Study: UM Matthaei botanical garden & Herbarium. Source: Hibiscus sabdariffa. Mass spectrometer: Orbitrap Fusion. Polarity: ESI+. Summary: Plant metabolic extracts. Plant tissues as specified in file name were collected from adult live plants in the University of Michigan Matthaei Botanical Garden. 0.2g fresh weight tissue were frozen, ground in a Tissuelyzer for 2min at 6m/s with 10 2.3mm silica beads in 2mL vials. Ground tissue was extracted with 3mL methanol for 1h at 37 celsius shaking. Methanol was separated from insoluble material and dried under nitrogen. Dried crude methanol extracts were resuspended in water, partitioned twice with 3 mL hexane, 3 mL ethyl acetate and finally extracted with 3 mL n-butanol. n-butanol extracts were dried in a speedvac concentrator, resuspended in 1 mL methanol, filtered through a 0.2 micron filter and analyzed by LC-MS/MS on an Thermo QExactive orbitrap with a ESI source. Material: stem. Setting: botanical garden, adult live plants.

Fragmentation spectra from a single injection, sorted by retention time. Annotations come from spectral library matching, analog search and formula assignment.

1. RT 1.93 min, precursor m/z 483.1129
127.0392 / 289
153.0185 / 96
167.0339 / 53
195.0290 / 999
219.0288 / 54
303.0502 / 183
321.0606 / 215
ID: Ion C21H23O13+, likely [M+H]+ of C21H22O13; structure open. Confidence 0.93.
Annotated peaks: m/z 321.0606 C15H13O8+; m/z 303.0502 C15H11O7+; m/z 219.0288 C11H7O5+; m/z 195.0290 C9H7O5+; m/z 167.0339 C8H7O4+; m/z 153.0185 C7H5O4+; m/z 127.0392 C6H7O3+

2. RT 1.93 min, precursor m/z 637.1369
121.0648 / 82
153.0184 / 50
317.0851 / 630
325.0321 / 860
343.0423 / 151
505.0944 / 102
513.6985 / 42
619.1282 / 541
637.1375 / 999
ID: Ion C26H30NaO17+, likely [M+Na]+ of C26H30O17; structure open. Confidence 0.98.
Annotated peaks: m/z 637.1375 C26H30NaO17+ (precursor); m/z 619.1282 C26H28NaO16+; m/z 505.0944 C21H22NaO13+; m/z 343.0423 C15H12NaO8+; m/z 325.0321 C15H10NaO7+; m/z 317.0851 C11H18NaO9+; m/z 153.0184 C7H5O4+; m/z 121.0648 C8H9O+

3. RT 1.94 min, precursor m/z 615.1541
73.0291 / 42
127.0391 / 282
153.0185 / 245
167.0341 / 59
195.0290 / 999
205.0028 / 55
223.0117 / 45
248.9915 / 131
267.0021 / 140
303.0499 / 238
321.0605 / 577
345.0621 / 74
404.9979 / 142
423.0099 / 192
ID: Ion C26H31O17+, likely [M+H]+ of C26H30O17; structure open. Class: Flavonoids. Confidence 0.91.
Annotated peaks: m/z 345.0621 C17H13O8+; m/z 321.0605 C15H13O8+; m/z 303.0499 C15H11O7+; m/z 195.0290 C9H7O5+; m/z 167.0341 C8H7O4+; m/z 153.0185 C7H5O4+; m/z 127.0391 C6H7O3+; m/z 73.0291 C3H5O2+

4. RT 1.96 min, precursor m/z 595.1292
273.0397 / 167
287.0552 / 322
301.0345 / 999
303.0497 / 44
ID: Tentative composition C26H27O16+. Confidence 0.85.
Annotated peaks: m/z 303.0497 C15H11O7+; m/z 301.0345 C15H9O7+; m/z 287.0552 C15H11O6+; m/z 273.0397 C14H9O6+

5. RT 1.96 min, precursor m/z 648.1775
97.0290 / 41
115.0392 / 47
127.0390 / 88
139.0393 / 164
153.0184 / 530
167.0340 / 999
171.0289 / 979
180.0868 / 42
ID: Ion C26H34NO18+, likely [M+NH4]+ of C26H30O18; structure open. Class: Tannins. Confidence 0.99.
Annotated peaks: m/z 180.0868 C6H14NO5+; m/z 171.0289 C7H7O5+; m/z 167.0340 C8H7O4+; m/z 153.0184 C7H5O4+; m/z 139.0393 C7H7O3+; m/z 127.0390 C6H7O3+; m/z 115.0392 C5H7O3+; m/z 97.0290 C5H5O2+

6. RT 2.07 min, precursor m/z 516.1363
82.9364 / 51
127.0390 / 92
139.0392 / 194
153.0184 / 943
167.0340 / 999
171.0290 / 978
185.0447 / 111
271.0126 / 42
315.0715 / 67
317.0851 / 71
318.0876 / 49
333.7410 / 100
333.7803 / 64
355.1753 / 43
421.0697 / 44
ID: Ion C21H26NO14+, likely [M+NH4]+ of C21H22O14; structure open. Confidence 0.99.
Annotated peaks: m/z 315.0715 C13H15O9+; m/z 185.0447 C8H9O5+; m/z 171.0290 C7H7O5+; m/z 167.0340 C8H7O4+; m/z 153.0184 C7H5O4+; m/z 139.0392 C7H7O3+; m/z 127.0390 C6H7O3+

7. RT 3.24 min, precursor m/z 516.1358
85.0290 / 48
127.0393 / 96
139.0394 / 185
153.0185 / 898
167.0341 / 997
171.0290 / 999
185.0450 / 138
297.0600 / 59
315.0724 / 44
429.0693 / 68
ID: Ion C21H26NO14+, likely [M+NH4]+ of C21H22O14; structure open. Confidence 1.00.
Annotated peaks: m/z 315.0724 C13H15O9+; m/z 297.0600 C13H13O8+; m/z 185.0450 C8H9O5+; m/z 171.0290 C7H7O5+; m/z 167.0341 C8H7O4+; m/z 153.0185 C7H5O4+; m/z 139.0394 C7H7O3+; m/z 127.0393 C6H7O3+; m/z 85.0290 C4H5O2+

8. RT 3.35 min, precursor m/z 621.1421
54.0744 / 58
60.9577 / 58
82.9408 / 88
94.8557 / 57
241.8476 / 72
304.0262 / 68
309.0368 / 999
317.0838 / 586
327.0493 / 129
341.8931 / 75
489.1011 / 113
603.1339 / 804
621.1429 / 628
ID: Ion C26H30NaO16+, likely [M+Na]+ of C26H30O16; structure open. Confidence 0.98.
Annotated peaks: m/z 621.1429 C26H30NaO16+ (precursor); m/z 603.1339 C26H28NaO15+; m/z 489.1011 C21H22NaO12+; m/z 317.0838 C11H18NaO9+; m/z 309.0368 C15H10NaO6+

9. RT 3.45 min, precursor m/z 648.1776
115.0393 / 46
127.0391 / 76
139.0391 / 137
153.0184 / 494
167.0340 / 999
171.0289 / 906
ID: Ion C26H34NO18+, likely [M+NH4]+ of C26H30O18; structure open. Confidence 0.99.
Annotated peaks: m/z 171.0289 C7H7O5+; m/z 167.0340 C8H7O4+; m/z 153.0184 C7H5O4+; m/z 139.0391 C7H7O3+; m/z 127.0391 C6H7O3+; m/z 115.0393 C5H7O3+

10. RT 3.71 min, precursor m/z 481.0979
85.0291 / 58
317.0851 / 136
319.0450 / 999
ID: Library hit: Myricetin-3-O-galactoside; C21H20O13; [M+H]+; O=c1c(OC2OC(CO)C(O)C(O)C2O)c(-c2cc(O)c(O)c(O)c2)oc2cc(O)cc(O)c12. Stereochemistry is not determined.
Annotated peaks: m/z 319.0450 C15H11O8+; m/z 85.0291 C4H5O2+

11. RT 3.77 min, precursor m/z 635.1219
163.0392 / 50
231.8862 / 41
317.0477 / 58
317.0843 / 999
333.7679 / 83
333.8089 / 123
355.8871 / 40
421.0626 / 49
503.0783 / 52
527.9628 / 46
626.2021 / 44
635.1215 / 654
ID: Ion C26H28NaO17+, likely [M+Na]+ of C26H28O17; structure open. Confidence 0.95.
Annotated peaks: m/z 635.1215 C26H28NaO17+ (precursor); m/z 503.0783 C21H20NaO13+; m/z 421.0626 C15H17O14+; m/z 317.0843 C11H18NaO9+; m/z 317.0477 C10H14NaO10+; m/z 163.0392 C9H7O3+
Structure candidates for C26H28O17 [M+Na]+, most likely first: O=c1c(OC2OCC(O)C(O)C2OC2OC(CO)C(O)C(O)C2O)c(-c2cc(O)c(O)c(O)c2)oc2cc(O)cc(O)c12: 13%; O=c1c(OC2OC(CO)C(O)C(O)C2OC2OC(CO)C(O)C2O)c(-c2cc(O)c(O)c(O)c2)oc2cc(O)cc(O)c12: 6%; O=c1c(OC2OC(CO)C(O)C(O)C2OC2OCC(O)C(O)C2O)c(-c2cc(O)c(O)c(O)c2)oc2cc(O)cc(O)c12: 6%; O=c1c(OC2OC(COC3OCC(O)C(O)C3O)C(O)C(O)C2O)c(-c2cc(O)c(O)c(O)c2)oc2cc(O)cc(O)c12: 5%; other: 70%

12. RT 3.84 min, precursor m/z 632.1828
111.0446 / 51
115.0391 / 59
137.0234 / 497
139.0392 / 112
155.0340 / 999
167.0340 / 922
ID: Ion C26H34NO17+, likely [M+NH4]+ of C26H30O17; structure open. Confidence 0.95.
Annotated peaks: m/z 167.0340 C8H7O4+; m/z 155.0340 C7H7O4+; m/z 139.0392 C7H7O3+; m/z 137.0234 C7H5O3+; m/z 115.0391 C5H7O3+; m/z 111.0446 C6H7O2+

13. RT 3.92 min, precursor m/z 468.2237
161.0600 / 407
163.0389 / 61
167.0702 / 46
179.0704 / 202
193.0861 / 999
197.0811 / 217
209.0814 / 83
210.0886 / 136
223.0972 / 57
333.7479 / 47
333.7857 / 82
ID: Ion C23H34NO9+, likely [M+NH4]+ of C23H30O9; structure open. Confidence 0.95.
Annotated peaks: m/z 223.0972 C12H15O4+; m/z 210.0886 C11H14O4+•; m/z 209.0814 C11H13O4+; m/z 197.0811 C10H13O4+; m/z 193.0861 C11H13O3+; m/z 179.0704 C10H11O3+; m/z 167.0702 C9H11O3+; m/z 163.0389 C9H7O3+; m/z 161.0600 C10H9O2+
Structure candidates for C23H30O9 [M+NH4]+, most likely first: COc1cc(C(OC)C(CO)Oc2c(OC)cc(C=CCO)cc2OC)cc(OC)c1O (in silico): 5%; COc1cc(CC(O)C(CO)Oc2c(OC)cc(C=CCO)cc2OC)cc(OC)c1O: 4%; COCC=Cc1cc(OC)c(OC(CO)C(O)c2cc(OC)c(O)c(OC)c2)c(OC)c1 (in silico): 4%; other: 87%

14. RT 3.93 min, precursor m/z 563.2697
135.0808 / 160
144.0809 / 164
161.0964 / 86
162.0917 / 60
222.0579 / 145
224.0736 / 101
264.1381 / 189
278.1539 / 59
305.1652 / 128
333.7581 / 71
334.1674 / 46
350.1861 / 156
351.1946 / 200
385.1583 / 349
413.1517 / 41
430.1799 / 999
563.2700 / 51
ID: Ion C31H39N4O4S+, likely [M+H]+ of C31H38N4O4S; structure open. Class: Carboxylic acids and derivatives. Confidence 0.92.
Annotated peaks: m/z 563.2700 C31H39N4O4S+ (precursor); m/z 430.1799 C22H28N3O4S+; m/z 350.1861 C21H24N3O2+; m/z 224.0736 C11H14NO2S+; m/z 222.0579 C11H12NO2S+; m/z 162.0917 C10H12NO+; m/z 161.0964 C11H13O+; m/z 144.0809 C10H10N+; m/z 135.0808 C9H11O+
Structure candidates for C31H38N4O4S [M+H]+, most likely first: Cc1cc(O)cc(C)c1CC(N)C(=O)NC1CCN(S(C)(=O)=O)c2ccc(CN3CCc4ccccc4C3)cc21: 11%; other: 89%

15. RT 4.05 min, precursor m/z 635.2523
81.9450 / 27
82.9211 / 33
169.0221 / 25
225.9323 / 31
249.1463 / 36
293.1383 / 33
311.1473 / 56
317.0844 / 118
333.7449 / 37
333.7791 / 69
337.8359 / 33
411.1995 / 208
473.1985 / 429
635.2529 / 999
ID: Ion C26H44NaO16+, likely [M+Na]+ of C26H44O16; structure open. Confidence 0.90.
Annotated peaks: m/z 635.2529 C26H44NaO16+ (precursor); m/z 473.1985 C20H34NaO11+; m/z 411.1995 C19H32NaO8+; m/z 317.0844 C11H18NaO9+; m/z 311.1473 C14H24NaO6+; m/z 293.1383 C16H21O5+; m/z 249.1463 C13H22NaO3+
Structure candidates for C26H44O16 [M+Na]+, most likely first: CC(CC=CCC(C)C(CC(=O)O)OC1OC(CO)C(O)C(O)C1O)C(CC(=O)O)OC1OC(CO)C(O)C(O)C1O: 18%; other: 82%

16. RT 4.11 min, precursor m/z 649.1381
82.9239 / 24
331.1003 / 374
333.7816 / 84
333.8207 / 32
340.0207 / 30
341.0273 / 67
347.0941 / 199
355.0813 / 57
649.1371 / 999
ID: Ion C27H30NaO17+, likely [M+Na]+ of C27H30O17; structure open. Confidence 0.94.
Annotated peaks: m/z 649.1371 C27H30NaO17+ (precursor); m/z 355.0813 C19H15O7+; m/z 347.0941 C12H20NaO10+; m/z 341.0273 C15H10NaO8+; m/z 331.1003 C12H20NaO9+

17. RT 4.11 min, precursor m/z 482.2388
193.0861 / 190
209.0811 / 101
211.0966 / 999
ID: Ion C24H36NO9+, likely [M+NH4]+ of C24H32O9; structure open. Confidence 0.99.
Annotated peaks: m/z 211.0966 C11H15O4+; m/z 209.0811 C11H13O4+; m/z 193.0861 C11H13O3+

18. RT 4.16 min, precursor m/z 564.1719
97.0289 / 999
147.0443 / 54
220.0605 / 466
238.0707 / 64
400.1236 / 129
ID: Ion formula C26H30NO13+; adduct and structure open. Confidence 0.98.
Annotated peaks: m/z 400.1236 C17H22NO10+; m/z 238.0707 C11H12NO5+; m/z 220.0605 C11H10NO4+; m/z 147.0443 C9H7O2+; m/z 97.0289 C5H5O2+
Structure candidates for C26H29NO13 [M+H]+, most likely first: O=C(O)C=Cc1ccc(OC2OC(CO)C(O)C(O)C2OC2OCC(O)(COC(=O)c3cccnc3)C2O)cc1 (in silico): 11%; other: 89%

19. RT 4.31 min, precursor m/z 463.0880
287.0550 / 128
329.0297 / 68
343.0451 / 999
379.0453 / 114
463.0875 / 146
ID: Ion C21H19O12+, likely [M+H]+ of C21H18O12; structure open. Confidence 0.91.
Annotated peaks: m/z 463.0875 C21H19O12+ (precursor); m/z 379.0453 C20H11O8+; m/z 343.0451 C17H11O8+; m/z 329.0297 C16H9O8+; m/z 287.0550 C15H11O6+

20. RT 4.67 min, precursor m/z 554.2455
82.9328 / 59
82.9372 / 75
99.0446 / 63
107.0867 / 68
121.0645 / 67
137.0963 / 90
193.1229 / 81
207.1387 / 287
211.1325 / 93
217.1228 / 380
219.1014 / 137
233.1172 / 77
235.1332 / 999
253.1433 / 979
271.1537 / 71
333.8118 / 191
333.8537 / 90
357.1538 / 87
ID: Ion C23H40NO14+, likely [M+NH4]+ of C23H36O14; structure open. Confidence 0.94.
Annotated peaks: m/z 357.1538 C17H25O8+; m/z 271.1537 C14H23O5+; m/z 253.1433 C14H21O4+; m/z 235.1332 C14H19O3+; m/z 233.1172 C14H17O3+; m/z 219.1014 C13H15O3+; m/z 217.1228 C14H17O2+; m/z 211.1325 C12H19O3+; m/z 207.1387 C13H19O2+; m/z 193.1229 C12H17O2+; m/z 137.0963 C9H13O+; m/z 121.0645 C8H9O+; m/z 99.0446 C5H7O2+

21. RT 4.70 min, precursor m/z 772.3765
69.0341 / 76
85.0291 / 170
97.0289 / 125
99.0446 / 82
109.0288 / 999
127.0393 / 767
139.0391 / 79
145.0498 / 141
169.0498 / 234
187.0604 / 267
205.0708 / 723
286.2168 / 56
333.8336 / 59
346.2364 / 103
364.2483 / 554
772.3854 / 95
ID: Ion formula C37H58NO16+; adduct and structure open. Confidence 0.94.
Annotated peaks: m/z 364.2483 C21H34NO4+; m/z 346.2364 C21H32NO3+; m/z 286.2168 C19H28NO+; m/z 205.0708 C8H13O6+; m/z 187.0604 C8H11O5+; m/z 169.0498 C8H9O4+; m/z 145.0498 C6H9O4+; m/z 139.0391 C7H7O3+; m/z 127.0393 C6H7O3+; m/z 109.0288 C6H5O2+; m/z 99.0446 C5H7O2+; m/z 97.0289 C5H5O2+; m/z 85.0291 C4H5O2+; m/z 69.0341 C4H5O+

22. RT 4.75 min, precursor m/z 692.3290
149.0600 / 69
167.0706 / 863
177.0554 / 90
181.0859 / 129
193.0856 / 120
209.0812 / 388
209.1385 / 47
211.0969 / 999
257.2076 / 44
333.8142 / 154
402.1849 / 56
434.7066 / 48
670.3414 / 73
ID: Ion C35H50NO13+, likely [M+NH4]+ of C35H46O13; structure open. Confidence 0.95.
Annotated peaks: m/z 211.0969 C11H15O4+; m/z 209.1385 C9H21O5+; m/z 209.0812 C11H13O4+; m/z 193.0856 C11H13O3+; m/z 181.0859 C10H13O3+; m/z 177.0554 C10H9O3+; m/z 167.0706 C9H11O3+; m/z 149.0600 C9H9O2+

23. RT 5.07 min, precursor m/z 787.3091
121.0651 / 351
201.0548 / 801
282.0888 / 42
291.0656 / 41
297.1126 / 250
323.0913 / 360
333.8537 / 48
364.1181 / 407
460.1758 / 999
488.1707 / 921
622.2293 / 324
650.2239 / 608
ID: Ion C42H47N2O13+, likely [M+H]+ of C42H46N2O13; structure open. Confidence 0.96.
Annotated peaks: m/z 650.2239 C34H36NO12+; m/z 622.2293 C33H36NO11+; m/z 488.1707 C28H26NO7+; m/z 460.1758 C27H26NO6+; m/z 364.1181 C21H18NO5+; m/z 323.0913 C19H15O5+; m/z 297.1126 C18H17O4+; m/z 291.0656 C18H11O4+; m/z 201.0548 C12H9O3+; m/z 121.0651 C8H9O+

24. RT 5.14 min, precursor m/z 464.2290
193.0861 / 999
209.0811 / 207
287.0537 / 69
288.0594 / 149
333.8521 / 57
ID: Ion C24H34NO8+, likely [M+NH4]+ of C24H30O8; structure open. Confidence 0.97.
Annotated peaks: m/z 209.0811 C11H13O4+; m/z 193.0861 C11H13O3+
Structure candidates for C24H30O8 [M+NH4]+, most likely first: CC=Cc1cc(OC)c(OC(C)C(OC(C)=O)c2cc(OC)c(O)c(OC)c2)c(OC)c1: 11%; other: 89%

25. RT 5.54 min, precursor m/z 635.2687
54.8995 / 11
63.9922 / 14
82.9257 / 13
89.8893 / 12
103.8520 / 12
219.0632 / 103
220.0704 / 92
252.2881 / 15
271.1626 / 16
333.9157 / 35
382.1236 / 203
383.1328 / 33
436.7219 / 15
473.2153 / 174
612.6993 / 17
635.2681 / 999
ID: Ion C30H44NaO13+, likely [M+Na]+ of C30H44O13; structure open. Confidence 0.95.
Annotated peaks: m/z 635.2681 C30H44NaO13+ (precursor); m/z 473.2153 C24H34NaO8+; m/z 382.1236 C16H23NaO9+•; m/z 220.0704 C10H13NaO4+•; m/z 219.0632 C10H12NaO4+

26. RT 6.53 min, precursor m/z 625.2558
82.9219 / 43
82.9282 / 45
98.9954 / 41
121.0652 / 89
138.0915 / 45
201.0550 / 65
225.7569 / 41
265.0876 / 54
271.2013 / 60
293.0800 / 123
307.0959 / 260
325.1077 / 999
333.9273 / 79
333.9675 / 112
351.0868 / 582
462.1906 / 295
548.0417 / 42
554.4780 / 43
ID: Grossamide or its isomer, COc1cc(C2Oc3c(OC)cc(C=CC(=O)NCCc4ccc(O)cc4)cc3C2C(=O)NCCc2ccc(O)cc2)ccc1O or a close isomer (C36H36N2O8, [M+H]+). Class: 2-arylbenzofuran flavonoids. Confidence 0.90.
Annotated peaks: m/z 462.1906 C27H28NO6+; m/z 351.0868 C20H15O6+; m/z 325.1077 C19H17O5+; m/z 307.0959 C19H15O4+; m/z 293.0800 C18H13O4+; m/z 265.0876 C17H13O3+; m/z 201.0550 C12H9O3+; m/z 138.0915 C8H12NO+; m/z 121.0652 C8H9O+
Structure candidates for C36H36N2O8 [M+H]+, most likely first: Grossamide or its isomer, COc1cc(C2Oc3c(OC)cc(C=CC(=O)NCCc4ccc(O)cc4)cc3C2C(=O)NCCc2ccc(O)cc2)ccc1O: 49%; COc1cc(C=C(Oc2ccc(C=CC(=O)NCCc3ccc(O)cc3)cc2OC)C(=O)NCCc2ccc(O)cc2)ccc1O: 3%; other: 48%

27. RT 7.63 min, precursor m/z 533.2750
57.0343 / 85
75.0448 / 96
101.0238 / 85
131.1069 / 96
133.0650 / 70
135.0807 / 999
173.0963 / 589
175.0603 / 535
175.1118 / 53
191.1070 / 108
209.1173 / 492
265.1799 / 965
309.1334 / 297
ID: Ion C29H41O9+, likely [M+H]+ of C29H40O9; structure open. Confidence 0.99.
Annotated peaks: m/z 309.1334 C16H21O6+; m/z 265.1799 C16H25O3+; m/z 209.1173 C12H17O3+; m/z 191.1070 C12H15O2+; m/z 175.1118 C12H15O+; m/z 175.0603 C7H11O5+; m/z 173.0963 C12H13O+; m/z 135.0807 C9H11O+; m/z 133.0650 C9H9O+; m/z 131.1069 C7H15O2+; m/z 101.0238 C4H5O3+; m/z 75.0448 C3H7O2+; m/z 57.0343 C3H5O+

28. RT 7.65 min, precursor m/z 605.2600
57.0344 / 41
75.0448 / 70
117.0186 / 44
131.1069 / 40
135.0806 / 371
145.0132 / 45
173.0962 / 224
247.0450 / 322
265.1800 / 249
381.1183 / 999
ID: Ion formula C31H41O12+; adduct and structure open. Another ion of the same compound would help confirm this. Confidence 0.95.
Annotated peaks: m/z 381.1183 C18H21O9+; m/z 265.1800 C16H25O3+; m/z 247.0450 C9H11O8+; m/z 173.0962 C12H13O+; m/z 145.0132 C5H5O5+; m/z 135.0806 C9H11O+; m/z 131.1069 C7H15O2+; m/z 117.0186 C4H5O4+; m/z 75.0448 C3H7O2+; m/z 57.0344 C3H5O+

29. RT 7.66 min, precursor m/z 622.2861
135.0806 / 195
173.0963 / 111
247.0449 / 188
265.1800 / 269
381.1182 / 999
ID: Ion C31H44NO12+, likely [M+NH4]+ of C31H40O12; structure open. Confidence 0.96.
Annotated peaks: m/z 381.1182 C18H21O9+; m/z 265.1800 C16H25O3+; m/z 247.0449 C9H11O8+; m/z 173.0963 C12H13O+; m/z 135.0806 C9H11O+
